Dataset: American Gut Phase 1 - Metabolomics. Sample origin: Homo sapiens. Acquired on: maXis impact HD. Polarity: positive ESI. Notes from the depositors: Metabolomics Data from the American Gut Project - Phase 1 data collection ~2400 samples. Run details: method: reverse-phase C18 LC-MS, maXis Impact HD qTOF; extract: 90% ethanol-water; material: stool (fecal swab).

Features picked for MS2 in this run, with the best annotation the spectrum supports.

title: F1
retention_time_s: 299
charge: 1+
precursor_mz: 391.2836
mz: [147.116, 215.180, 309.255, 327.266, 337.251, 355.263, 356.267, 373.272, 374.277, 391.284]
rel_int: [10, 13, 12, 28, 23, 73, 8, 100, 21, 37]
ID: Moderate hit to 12-Ketolithocholic acid, CC(CCC(=O)O)C1CCC2C3CCC4CC(O)CCC4(C)C3CC(=O)C12C; C24H38O4 as [M+H]+. The formula is firmer than the structure. The spectrum does not separate it from 3a,7k-chenodeoxy-cholic-acid (CC(CCC(=O)O)C1CCC2C3C(=O)CC4CC(O)CCC4(C)C3CCC12C).
Assigned peaks: 391.284 precursor; 373.272 C24H37O3+ (H2O lost); 355.263 C24H35O2+ (2 H2O lost); 337.251 C24H33O+ (3 H2O lost); 327.266 C23H35O+ (CH2O2 + H2O lost); 215.180 C16H23+

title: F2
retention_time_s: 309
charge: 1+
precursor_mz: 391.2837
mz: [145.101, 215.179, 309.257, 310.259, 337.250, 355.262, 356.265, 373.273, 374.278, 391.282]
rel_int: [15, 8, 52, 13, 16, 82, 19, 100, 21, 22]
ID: Putatively 12-Ketolithocholic acid (C24H38O4, [M+H]+): CC(CCC(=O)O)C1CCC2C3CCC4CC(O)CCC4(C)C3CC(=O)C12C.
Assigned peaks: 391.282 precursor; 373.273 C24H37O3+ (H2O lost); 355.262 C24H35O2+ (2 H2O lost); 309.257 C23H33+ (CH6O4 lost); 215.179 C16H23+; 145.101 C11H13+

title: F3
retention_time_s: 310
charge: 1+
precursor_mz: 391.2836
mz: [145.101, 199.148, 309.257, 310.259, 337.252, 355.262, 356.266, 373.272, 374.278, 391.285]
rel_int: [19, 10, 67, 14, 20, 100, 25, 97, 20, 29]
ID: Level 2: 12-Ketolithocholic acid | C24H38O4 | [M+H]+ | C1CC2(C)C(CCC3C2CC(=O)C2(C)C(C(C)CCC(=O)O)CCC32)CC1O A positional isomer or stereoisomer could give the same spectrum.
Assigned peaks: 391.285 precursor; 373.272 C24H37O3+ (H2O lost); 355.262 C24H35O2+ (2 H2O lost); 337.252 C24H33O+ (3 H2O lost); 309.257 C23H33+ (CH6O4 lost); 199.148 C15H19+; 145.101 C11H13+

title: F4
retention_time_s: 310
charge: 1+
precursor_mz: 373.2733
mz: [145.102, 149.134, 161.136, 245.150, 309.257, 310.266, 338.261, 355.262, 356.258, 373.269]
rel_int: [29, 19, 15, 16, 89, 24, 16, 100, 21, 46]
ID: The ion is C24H37O3+. Likely class: Steroids and steroid derivatives.
Assigned peaks: 373.269 precursor; 355.262 C24H35O2+ (H2O lost); 338.261 C24H34O+•; 310.266 C23H34+•; 309.257 C23H33+ (CH2O2 + H2O lost)

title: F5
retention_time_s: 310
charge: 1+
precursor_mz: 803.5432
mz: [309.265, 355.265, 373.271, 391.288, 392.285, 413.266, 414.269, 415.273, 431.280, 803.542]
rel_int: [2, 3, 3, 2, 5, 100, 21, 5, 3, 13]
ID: The ion is C48H76NaO8+.

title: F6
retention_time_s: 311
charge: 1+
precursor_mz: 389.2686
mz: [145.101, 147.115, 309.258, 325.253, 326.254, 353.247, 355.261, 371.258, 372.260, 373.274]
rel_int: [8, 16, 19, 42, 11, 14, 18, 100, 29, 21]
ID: The ion is C24H37O4+.
Assigned peaks: 371.258 C24H35O3+ (H2O lost); 353.247 C24H33O2+ (2 H2O lost); 325.253 C23H33O+ (CH2O2 + H2O lost); 309.258 C23H33+ (CH4O4 lost); 145.101 C11H13+

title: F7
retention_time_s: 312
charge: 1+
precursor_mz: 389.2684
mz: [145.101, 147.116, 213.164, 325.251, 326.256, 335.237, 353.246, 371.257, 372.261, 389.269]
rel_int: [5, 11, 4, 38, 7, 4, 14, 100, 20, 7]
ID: The ion is C24H37O4+.
Assigned peaks: 389.269 precursor; 371.257 C24H35O3+ (H2O lost); 353.246 C24H33O2+ (2 H2O lost); 335.237 C24H31O+ (3 H2O lost); 325.251 C23H33O+ (CH2O2 + H2O lost); 213.164 C16H21+; 147.116 C11H15+; 145.101 C11H13+

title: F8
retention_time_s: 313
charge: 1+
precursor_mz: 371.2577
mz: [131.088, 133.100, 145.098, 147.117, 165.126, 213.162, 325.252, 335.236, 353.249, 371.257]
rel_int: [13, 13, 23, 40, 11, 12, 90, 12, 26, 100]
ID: The ion is C24H35O3+.
Assigned peaks: 371.257 precursor; 353.249 C24H33O2+ (H2O lost); 335.236 C24H31O+ (2 H2O lost); 325.252 C23H33O+ (CH2O2 lost); 213.162 C16H21+; 147.117 C11H15+; 133.100 C10H13+

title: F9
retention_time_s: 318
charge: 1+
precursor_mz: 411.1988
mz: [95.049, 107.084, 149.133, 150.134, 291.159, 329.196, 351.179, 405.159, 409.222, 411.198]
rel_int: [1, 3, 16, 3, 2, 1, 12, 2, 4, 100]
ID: Ion C19H32NaO8+, likely [M+Na]+ of C19H32O8; structure open.
Assigned peaks: 411.198 precursor; 329.196 C17H29O6+ (C2H3NaO2 lost); 291.159 C17H23O4+; 149.133 C11H17+; 95.049 C6H7O+

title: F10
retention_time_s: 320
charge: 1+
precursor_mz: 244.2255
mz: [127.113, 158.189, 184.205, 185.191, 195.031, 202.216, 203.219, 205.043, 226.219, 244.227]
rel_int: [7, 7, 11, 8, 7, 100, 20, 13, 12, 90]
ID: Ion C14H30NO2+, likely [M+H]+ of C14H29NO2; structure open. Likely class: Carboxylic acids and derivatives.
Assigned peaks: 244.227 precursor; 202.216 C12H28NO+ (C2H2O lost); 185.191 C12H25O+ (C2H5NO lost); 184.205 C12H26N+ (C2H4O2 lost); 158.189 C10H24N+ (C4H6O2 lost); 127.113 C8H15O+
Ranked candidates for C14H29NO2 [M+H]+: CCCCCCCCCCN(CCO)C(C)=O (in silico): 0.21; other: 0.79

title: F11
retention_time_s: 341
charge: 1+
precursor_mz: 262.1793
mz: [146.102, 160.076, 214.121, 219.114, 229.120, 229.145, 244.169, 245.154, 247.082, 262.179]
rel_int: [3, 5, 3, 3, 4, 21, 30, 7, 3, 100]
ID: The ion is C16H24NO2+.
Assigned peaks: 262.179 precursor; 245.154 C16H21O2+ (NH3 lost); 244.169 C16H22NO+ (H2O lost); 229.145 C15H19NO+•; 160.076 C10H10NO+
Ranked candidates for C16H23NO2 [M+H]+: Acrifoline, CC1CC23C4=CCCN2CCCC3C(O)CC4C1=O: 0.12; CC1CC2C3=CCCN4CCCC(C(=O)C2O)C34C1: 0.04; CC1CC23C4=CCCN2CCCC3C(=O)CC4C1O: 0.04; other: 0.80

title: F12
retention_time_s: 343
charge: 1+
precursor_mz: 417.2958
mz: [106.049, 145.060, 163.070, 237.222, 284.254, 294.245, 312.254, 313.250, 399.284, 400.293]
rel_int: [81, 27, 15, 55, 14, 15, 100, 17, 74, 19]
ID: Ion C21H41N2O6+, likely [M+H]+ of C21H40N2O6; structure open.
Assigned peaks: 399.284 C21H39N2O5+ (H2O lost); 312.254 C18H34NO3+; 145.060 C5H9N2O3+; 106.049 C3H8NO3+
Ranked candidates for C21H40N2O6 [M+H]+: CCCCCCCCCCCCCC(O)CC(=O)NCC(=O)NC(CO)C(=O)O (in silico): 0.20; CC(C)CCCCCCCCCCC(O)CC(=O)NCC(=O)NC(CO)C(=O)O (in silico): 0.04; other: 0.76

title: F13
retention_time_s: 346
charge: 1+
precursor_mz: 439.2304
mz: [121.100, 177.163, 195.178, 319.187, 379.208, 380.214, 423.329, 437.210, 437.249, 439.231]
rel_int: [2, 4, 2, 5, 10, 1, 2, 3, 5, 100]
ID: Ion C21H36NaO8+, likely [M+Na]+ of C21H36O8; structure open.
Assigned peaks: 439.231 precursor; 379.208 C19H32NaO6+ (C2H4O2 lost); 319.187 C17H28NaO4+; 177.163 C13H21+; 121.100 C9H13+

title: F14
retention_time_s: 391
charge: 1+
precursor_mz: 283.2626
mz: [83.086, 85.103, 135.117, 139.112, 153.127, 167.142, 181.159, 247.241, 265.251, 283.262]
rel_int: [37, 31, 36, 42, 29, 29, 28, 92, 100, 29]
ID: The ion is C18H35O2+.
Assigned peaks: 283.262 precursor; 265.251 C18H33O+ (H2O lost); 247.241 C18H31+ (2 H2O lost); 181.159 C12H21O+; 167.142 C11H19O+; 153.127 C10H17O+; 139.112 C9H15O+; 135.117 C10H15+; 83.086 C6H11+

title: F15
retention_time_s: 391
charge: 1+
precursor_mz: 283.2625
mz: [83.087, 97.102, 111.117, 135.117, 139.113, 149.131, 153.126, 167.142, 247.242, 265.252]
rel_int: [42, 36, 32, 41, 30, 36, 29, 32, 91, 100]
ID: The ion is C18H35O2+.
Assigned peaks: 265.252 C18H33O+ (H2O lost); 247.242 C18H31+ (2 H2O lost); 167.142 C11H19O+; 153.126 C10H17O+; 149.131 C11H17+; 135.117 C10H15+; 111.117 C8H15+

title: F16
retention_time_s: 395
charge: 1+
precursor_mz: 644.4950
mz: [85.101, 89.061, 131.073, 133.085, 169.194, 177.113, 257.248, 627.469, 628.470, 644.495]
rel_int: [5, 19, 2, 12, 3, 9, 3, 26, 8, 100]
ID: Ion C32H70NO11+, likely [M+NH4]+ of C32H66O11; structure open.
Assigned peaks: 644.495 precursor; 627.469 C32H67O11+ (NH3 lost); 257.248 C16H33O2+; 169.194 C12H25+; 133.085 C6H13O3+; 89.061 C4H9O2+; 85.101 C6H13+
Ranked candidates for C32H66O11 [M+NH4]+: CCCCCCCCCCCCOCCOCCOCCOCCOCCOCCOCCOCCOCCOCCO: 0.51; other: 0.49

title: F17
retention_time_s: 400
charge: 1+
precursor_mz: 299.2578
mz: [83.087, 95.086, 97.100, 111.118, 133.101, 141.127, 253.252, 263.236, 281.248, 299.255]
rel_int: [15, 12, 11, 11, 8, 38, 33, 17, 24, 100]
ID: The ion is C18H35O3+.
Assigned peaks: 299.255 precursor; 281.248 C18H33O2+ (H2O lost); 263.236 C18H31O+ (2 H2O lost); 253.252 C17H33O+ (CH2O2 lost); 141.127 C9H17O+; 133.101 C10H13+; 111.118 C8H15+; 97.100 C7H13+; 95.086 C7H11+

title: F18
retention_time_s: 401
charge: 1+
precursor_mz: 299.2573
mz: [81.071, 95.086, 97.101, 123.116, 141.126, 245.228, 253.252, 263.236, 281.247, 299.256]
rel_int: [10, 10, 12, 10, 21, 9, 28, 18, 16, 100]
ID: The ion is C18H35O3+.
Assigned peaks: 299.256 precursor; 281.247 C18H33O2+ (H2O lost); 263.236 C18H31O+ (2 H2O lost); 253.252 C17H33O+ (CH2O2 lost); 141.126 C9H17O+; 123.116 C9H15+; 97.101 C7H13+; 95.086 C7H11+; 81.071 C6H9+

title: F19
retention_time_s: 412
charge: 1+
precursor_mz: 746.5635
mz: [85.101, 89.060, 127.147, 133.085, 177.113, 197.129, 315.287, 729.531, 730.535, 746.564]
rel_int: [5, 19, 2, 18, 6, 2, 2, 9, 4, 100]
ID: Ion C37H80NO13+, likely [M+NH4]+ of C37H76O13; structure open. Likely class: Organooxygen compounds.
Assigned peaks: 746.564 precursor; 729.531 C37H77O13+ (NH3 lost); 315.287 C19H39O3+; 133.085 C6H13O3+; 127.147 C9H19+; 89.060 C4H9O2+; 85.101 C6H13+
Ranked candidates for C37H76O13 [M+NH4]+: CCCCCCCCCCCCCOCCOCCOCCOCCOCCOCCOCCOCCOCCOCCOCCOCCO: 0.34; CC(C)CCCCCCCCCCOCCOCCOCCOCCOCCOCCOCCOCCOCCOCCOCCOCCO: 0.06; other: 0.60

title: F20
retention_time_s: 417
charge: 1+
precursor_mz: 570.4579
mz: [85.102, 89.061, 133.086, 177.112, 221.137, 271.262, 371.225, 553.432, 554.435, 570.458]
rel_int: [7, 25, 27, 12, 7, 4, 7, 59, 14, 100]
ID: Ion C29H64NO9+, likely [M+NH4]+ of C29H60O9; structure open.
Assigned peaks: 570.458 precursor; 553.432 C29H61O9+ (NH3 lost); 371.225 C16H35O9+; 271.262 C17H35O2+; 221.137 C10H21O5+; 177.112 C8H17O4+; 133.086 C6H13O3+
Ranked candidates for C29H60O9 [M+NH4]+: CCCCCCCCCCCCCOCCOCCOCCOCCOCCOCCOCCOCCO: 0.33; CC(C)CCCCCCCCCCOCCOCCOCCOCCOCCOCCOCCOCCO: 0.07; other: 0.60

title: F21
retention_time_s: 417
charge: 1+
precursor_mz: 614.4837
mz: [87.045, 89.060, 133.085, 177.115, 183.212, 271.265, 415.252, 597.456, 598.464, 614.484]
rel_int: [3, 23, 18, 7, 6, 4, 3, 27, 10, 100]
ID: The ion is C31H68NO10+. Likely class: Organooxygen compounds.
Assigned peaks: 614.484 precursor; 597.456 C31H65O10+ (NH3 lost); 415.252 C18H39O10+; 177.115 C11H15NO+•; 133.085 C6H13O3+; 89.060 C4H9O2+; 87.045 C4H7O2+

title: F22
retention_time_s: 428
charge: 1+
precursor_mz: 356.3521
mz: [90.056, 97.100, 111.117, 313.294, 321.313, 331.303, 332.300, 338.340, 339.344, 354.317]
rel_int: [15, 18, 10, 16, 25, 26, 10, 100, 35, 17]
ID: The ion is C22H46NO2+.
Assigned peaks: 338.340 C22H44NO+ (H2O lost); 321.313 C22H41O+ (H2O + NH3 lost); 111.117 C8H15+; 90.056 C3H8NO2+

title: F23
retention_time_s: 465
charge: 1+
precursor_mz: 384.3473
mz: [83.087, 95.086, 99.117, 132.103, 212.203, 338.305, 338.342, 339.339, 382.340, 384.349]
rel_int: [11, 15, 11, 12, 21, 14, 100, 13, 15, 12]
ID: The ion is C23H46NO3+.
Assigned peaks: 384.349 precursor; 338.342 C22H44NO+ (CH2O2 lost); 338.305 C21H40NO2+ (C2H6O lost); 99.117 C7H15+; 95.086 C7H11+

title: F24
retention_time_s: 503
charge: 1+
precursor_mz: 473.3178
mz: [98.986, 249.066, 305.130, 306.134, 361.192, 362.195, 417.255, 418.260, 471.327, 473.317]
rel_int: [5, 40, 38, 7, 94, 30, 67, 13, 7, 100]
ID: Ion C29H46O3P+, likely [M+H]+ of C29H45O3P; structure open.
Assigned peaks: 473.317 precursor; 417.255 C25H38O3P+ (C4H8 lost); 361.192 C21H30O3P+; 305.130 C17H22O3P+; 249.066 C13H14O3P+
Ranked candidates for C29H45O3P [M+H]+: CC(C)(C)c1ccc(OP(C)(=O)Oc2ccc(C(C)(C)C)cc2C(C)(C)C)c(C(C)(C)C)c1: 0.25; bis(2,4-ditert-butylphenyl) methyl phosphite, COP(Oc1ccc(C(C)(C)C)cc1C(C)(C)C)Oc1ccc(C(C)(C)C)cc1C(C)(C)C: 0.14; Cc1cc(C(C)(C)C)c(OP(O)Oc2ccc(C(C)(C)C)cc2C(C)(C)C)c(C(C)(C)C)c1: 0.11; other: 0.50

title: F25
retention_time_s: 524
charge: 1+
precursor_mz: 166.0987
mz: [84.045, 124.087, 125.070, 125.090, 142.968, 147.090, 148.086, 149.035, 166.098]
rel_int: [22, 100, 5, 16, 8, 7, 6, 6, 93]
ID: Ion C8H12N3O+, likely [M+H]+ of C8H11N3O; structure open.
Assigned peaks: 166.098 precursor; 148.086 C8H10N3+ (H2O lost); 125.070 C6H9N2O+ (C2H3N lost); 124.087 C6H10N3+ (C2H2O lost); 84.045 C4H6NO+ (C4H6N2 lost)
Ranked candidates for C8H11N3O [M+H]+: N-(4,6-dimethylpyrimidin-2-yl)acetamide, CC(=O)Nc1nc(C)cc(C)n1: 0.05; N-(2,5-dimethylpyrimidin-4-yl)acetamide, CC(=O)Nc1nc(C)ncc1C (in silico): 0.05; other: 0.90

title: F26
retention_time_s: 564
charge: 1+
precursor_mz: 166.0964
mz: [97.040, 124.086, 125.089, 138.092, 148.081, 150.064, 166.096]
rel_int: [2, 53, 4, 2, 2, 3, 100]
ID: Ion C8H12N3O+, likely [M+H]+ of C8H11N3O; structure open.
Assigned peaks: 166.096 precursor; 124.086 C6H10N3+ (C2H2O lost)
Ranked candidates for C8H11N3O [M+H]+: N-(4,6-dimethylpyrimidin-2-yl)acetamide, CC(=O)Nc1nc(C)cc(C)n1: 0.05; N-(2,5-dimethylpyrimidin-4-yl)acetamide, CC(=O)Nc1nc(C)ncc1C (in silico): 0.05; other: 0.90
